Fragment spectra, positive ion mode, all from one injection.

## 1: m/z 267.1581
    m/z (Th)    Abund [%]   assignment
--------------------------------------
      81.070           18      C6H9+
      93.070           12      C7H9+
      95.086           12     C7H11+
     107.086           18     C8H11+
     111.044           11    C6H7O2+
     137.060          100    C8H9O2+
     149.096           11   C10H13O+
     203.143           11 C14H19O+ (CH2O2 + H2O lost)
     249.148           27 C15H21O3+ (H2O lost)
     267.158           30 C15H23O4+ precursor
Annotation: The ion is C15H23O4+. Confidence 1.00. It comes off at 3.7 min.

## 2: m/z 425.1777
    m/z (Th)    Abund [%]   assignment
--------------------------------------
     105.070            8      C8H9+
     114.066           34
     145.101           10    C11H13+
     163.112           24   C11H15O+
     223.133           12  C13H19O3+
     305.136           53 C15H22NaO5+
     306.139           11
     365.157           85 C17H26NaO7+ (C2H4O2 lost)
     366.160           21
     425.177          100 C19H30NaO9+ precursor
Annotation: Likely formula C19H30O9 ([M+Na]+, ion C19H30NaO9+). Confidence 0.94. It comes off at 3.7 min.
Structure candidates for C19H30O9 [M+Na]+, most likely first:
CCC(OC(C)=O)C(C)C1OC(OC(C)=O)(C(=O)OC)CC(OC(C)=O)C1C, p=7%
CC(=O)OCC(OC(C)=O)C(OC(C)=O)C1OC(C)(C)CC(OC(C)=O)C1C, p=5%
CCC(OC(C)=O)C(OC(C)=O)C1OC(C)(C(=O)OC)CC(OC(C)=O)C1C, p=4%
CCC(OC(C)=O)C(OC(C)=O)C1OC(OC(C)=O)(C(=O)OC)CC(C)C1C, p=4%
something else, p=80%

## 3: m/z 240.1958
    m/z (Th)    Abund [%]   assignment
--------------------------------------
      79.055            9      C6H7+
      88.113           21    C5H14N+
     107.086           12     C8H11+
     124.112           34    C8H14N+
     152.107           17 C9H14NO+ (C5H12O lost)
     170.117          100 C9H16NO2+ (C5H10 lost)
     171.121           12
     184.133            6 C10H18NO2+ (C4H8 lost)
     212.201            7 C13H26NO+ (CO lost)
     240.195           15 C14H26NO2+ precursor
Annotation: The ion is C14H26NO2+. Confidence 0.97. It comes off at 3.7 min.
Structure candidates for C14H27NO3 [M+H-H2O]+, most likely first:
9-oxo-9-(pentylamino)nonanoic acid, CCCCCNC(=O)CCCCCCCC(=O)O, p=9%
CCC(C)CNC(=O)CCCCCCCC(=O)O (in silico), p=5%
something else, p=86%

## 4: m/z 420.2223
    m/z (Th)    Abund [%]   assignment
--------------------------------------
      93.070           16      C7H9+
     105.070           20      C8H9+
     121.101           22     C9H13+
     145.101           37    C11H13+
     163.112           95   C11H15O+
     164.115           13
     223.133           70  C13H19O3+
     224.136           12
     283.154          100  C15H23O5+
     284.157           22
Annotation: Likely formula C19H30O9 ([M+NH4]+, ion C19H34NO9+). Confidence 0.98. It comes off at 3.7 min.
Structure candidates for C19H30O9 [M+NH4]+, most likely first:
CC(=O)OCC(OC(C)=O)C(OC(C)=O)C1OC(C)(C)CC(OC(C)=O)C1C, p=7%
CCC(OC(C)=O)C(C)C1OC(OC(C)=O)(C(=O)OC)CC(OC(C)=O)C1C, p=3%
something else, p=90%

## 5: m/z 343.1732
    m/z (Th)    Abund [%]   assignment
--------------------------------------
      93.070           32      C7H9+
     105.070           39      C8H9+
     121.101           33     C9H13+
     145.101           49    C11H13+
     146.117           48
     155.070           42   C8H11O3+
     163.112          100   C11H15O+
     173.081           32   C8H13O4+
     223.133           57  C13H19O3+
     283.154           31 C15H23O5+ (C2H4O2 lost)
Annotation: Likely formula C17H26O7 ([M+H]+, ion C17H27O7+). Class: Carboxylic acids and derivatives. Confidence 0.99. It comes off at 3.7 min.

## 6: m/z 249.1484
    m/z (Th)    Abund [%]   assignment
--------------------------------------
      81.070           13      C6H9+
      95.086            7     C7H11+
     107.086           15     C8H11+
     109.065            7     C7H9O+
     111.044            9    C6H7O2+
     137.060          100    C8H9O2+
     138.063           10
     185.132            7 C14H17+ (CH2O2 + H2O lost)
     203.143            7 C14H19O+ (CH2O2 lost)
     249.148            8 C15H21O3+ precursor
Annotation: The ion is C15H21O3+. Confidence 1.00. Possibly an in-source product of scan 1. It comes off at 3.7 min.

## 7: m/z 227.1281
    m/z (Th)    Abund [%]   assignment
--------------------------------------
      79.055           20      C6H7+
      81.070           14      C6H9+
      93.070           27      C7H9+
     105.070           13      C8H9+
     107.086          100     C8H11+
     109.101           25     C8H13+
     116.071           23
     121.101           39     C9H13+
     149.096           57 C10H13O+ (C2H6O3 lost)
     167.107           18 C10H15O2+ (C2H4O2 lost)
Annotation: Likely formula C12H18O4 ([M+H]+, ion C12H19O4+). Confidence 0.95. It comes off at 3.6 min.

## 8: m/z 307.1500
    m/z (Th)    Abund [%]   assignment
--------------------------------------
      95.086            6     C7H11+
     105.070           13      C8H9+
     109.101            5     C8H13+
     114.066            5
     121.065           17     C8H9O+
     248.201            7
     289.180            8
     290.211           12
     291.201            6
     307.151          100 C15H24NaO5+ precursor
Annotation: Likely formula C15H24O5 ([M+Na]+, ion C15H24NaO5+). Confidence 0.97. It comes off at 3.7 min.
Structure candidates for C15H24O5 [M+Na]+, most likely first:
CC1CCC2C(C)C(O)OC3OCC4(C)CC1C32OO4, p=10%
CC1CCC2C(C)CCC3C(C)C(=O)OC(O1)C23OO, p=6%
Dihydroartemisinin, CC1CCC2C(C)C(O)OC3OC4(C)CCC1C32OO4, p=3%
something else, p=81%

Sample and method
Organism or sample type: Homo sapiens
Instrument: Q Exactive
Preparation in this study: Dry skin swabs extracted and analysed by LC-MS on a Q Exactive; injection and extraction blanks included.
Sample: clinical group: post rupture; time: 16 days since placement; material: skin swab, left hip (dry swab)
Data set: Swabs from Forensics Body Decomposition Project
